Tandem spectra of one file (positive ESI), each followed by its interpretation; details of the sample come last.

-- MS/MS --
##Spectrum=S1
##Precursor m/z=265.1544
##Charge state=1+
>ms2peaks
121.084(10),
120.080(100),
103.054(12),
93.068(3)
Likely formula C14H20N2O3 ([M+H]+, ion C14H21N2O3+). Likely class: Carboxylic acids and derivatives. Confidence 1.00. Eluted at 223 s.
Chance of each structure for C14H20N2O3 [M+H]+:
- Phenylalanylvaline, CC(C)C(NC(=O)C(N)Cc1ccccc1)C(=O)O: 0.30
- none of these: 0.70
Fragment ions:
- 103.054: C8H7+
- 120.080: C8H10N+

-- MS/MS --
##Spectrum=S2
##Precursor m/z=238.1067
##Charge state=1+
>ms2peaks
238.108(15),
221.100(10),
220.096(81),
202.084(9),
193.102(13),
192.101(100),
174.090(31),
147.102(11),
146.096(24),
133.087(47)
Likely formula C12H15NO4 ([M+H]+, ion C12H16NO4+). Confidence 0.90. Eluted at 24 s.
Fragment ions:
- 133.087: C9H11N+•
- 146.096: C10H12N+ loss of C2H4O4
- 174.090: C11H12NO+ loss of CH2O2 + H2O
- 192.101: C11H14NO2+ loss of CH2O2
- 220.096: C12H14NO3+ loss of H2O
- 238.108: C12H16NO4+ precursor

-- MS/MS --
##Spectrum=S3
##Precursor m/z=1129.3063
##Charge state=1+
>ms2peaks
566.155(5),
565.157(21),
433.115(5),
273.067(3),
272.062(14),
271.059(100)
The ion is C52H57O28+. Confidence 0.99. Eluted at 240 s.
Chance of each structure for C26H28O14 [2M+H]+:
- Apiin, O=c1cc(-c2ccc(O)cc2)oc2cc(OC3OC(CO)C(O)C(O)C3OC3OCC(O)(CO)C3O)cc(O)c12: 0.17
- none of these: 0.83
Fragment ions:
- 271.059: C15H11O5+
- 433.115: C14H25O15+

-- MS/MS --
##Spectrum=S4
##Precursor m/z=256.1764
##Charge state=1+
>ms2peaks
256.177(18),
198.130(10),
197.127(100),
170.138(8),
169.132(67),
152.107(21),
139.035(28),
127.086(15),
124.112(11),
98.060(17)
Likely formula C11H21N5O2 ([M+H]+, ion C11H22N5O2+). Likely class: Carboxylic acids and derivatives. Confidence 0.95. Eluted at 26 s.
Chance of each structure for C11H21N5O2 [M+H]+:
- CC(C)C1NC(=O)C(CCCNC(=N)N)NC1=O (in silico): 0.17
- none of these: 0.83
Fragment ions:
- 98.060: C5H8NO+
- 127.086: C6H11N2O+
- 169.132: C9H17N2O+ loss of C2H5N3O
- 197.127: C10H17N2O2+ loss of CH5N3
- 256.177: C11H22N5O2+ precursor

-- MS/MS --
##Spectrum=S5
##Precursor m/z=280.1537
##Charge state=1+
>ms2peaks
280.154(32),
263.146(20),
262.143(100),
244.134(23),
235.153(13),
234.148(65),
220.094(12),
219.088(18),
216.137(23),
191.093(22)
The ion is C15H22NO4+. Confidence 1.00. Eluted at 170 s.
Fragment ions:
- 191.093: C11H13NO2+•
- 216.137: C14H18NO+ loss of CH2O2 + H2O
- 219.088: C12H13NO3+•
- 234.148: C14H20NO2+ loss of CH2O2
- 262.143: C15H20NO3+ loss of H2O
- 280.154: C15H22NO4+ precursor

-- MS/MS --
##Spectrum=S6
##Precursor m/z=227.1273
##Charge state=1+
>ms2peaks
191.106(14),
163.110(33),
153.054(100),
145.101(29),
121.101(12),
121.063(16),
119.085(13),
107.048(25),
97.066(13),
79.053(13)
Likely formula C12H18O4 ([M+H]+, ion C12H19O4+). Confidence 0.95. Eluted at 227 s.
Fragment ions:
- 107.048: C7H7O+
- 119.085: C9H11+
- 121.063: C8H9O+
- 121.101: C9H13+
- 145.101: C11H13+ loss of CH6O4
- 153.054: C8H9O3+ loss of C4H10O
- 163.110: C11H15O+ loss of CH2O2 + H2O
- 191.106: C12H15O2+ loss of 2 H2O

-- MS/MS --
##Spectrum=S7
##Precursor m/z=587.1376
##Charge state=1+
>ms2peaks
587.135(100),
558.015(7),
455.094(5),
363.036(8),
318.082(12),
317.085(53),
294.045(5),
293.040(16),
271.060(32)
Likely formula C26H28O14 ([M+Na]+, ion C26H28NaO14+). Confidence 0.95. Eluted at 240 s.
Chance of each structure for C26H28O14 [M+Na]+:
- Apiin, O=c1cc(-c2ccc(O)cc2)oc2cc(OC3OC(CO)C(O)C(O)C3OC3OCC(O)(CO)C3O)cc(O)c12: 0.30
- none of these: 0.70
Fragment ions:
- 271.060: C15H11O5+
- 293.040: C15H10NaO5+
- 317.085: C13H17O9+
- 587.135: C26H28NaO14+ precursor

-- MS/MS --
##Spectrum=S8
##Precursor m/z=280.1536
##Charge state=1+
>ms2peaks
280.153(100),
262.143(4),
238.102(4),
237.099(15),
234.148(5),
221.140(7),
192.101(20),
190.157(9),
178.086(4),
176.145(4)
Precursor ion composition C15H22NO4+; no structure assigned. Eluted at 118 s.
Fragment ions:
- 190.157: C13H20N+ loss of C2H2O4
- 192.101: C11H14NO2+ loss of C4H8O2
- 234.148: C14H20NO2+ loss of CH2O2
- 237.099: C12H15NO4+•
- 262.143: C15H20NO3+ loss of H2O
- 280.153: C15H22NO4+ precursor

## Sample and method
Source given for the study: food metagenome
Mass spectrometer: maXis
This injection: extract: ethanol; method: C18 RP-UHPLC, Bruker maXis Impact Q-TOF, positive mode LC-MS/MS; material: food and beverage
Project: Global Foodomics dataset 3500
Keywords: food
Accession: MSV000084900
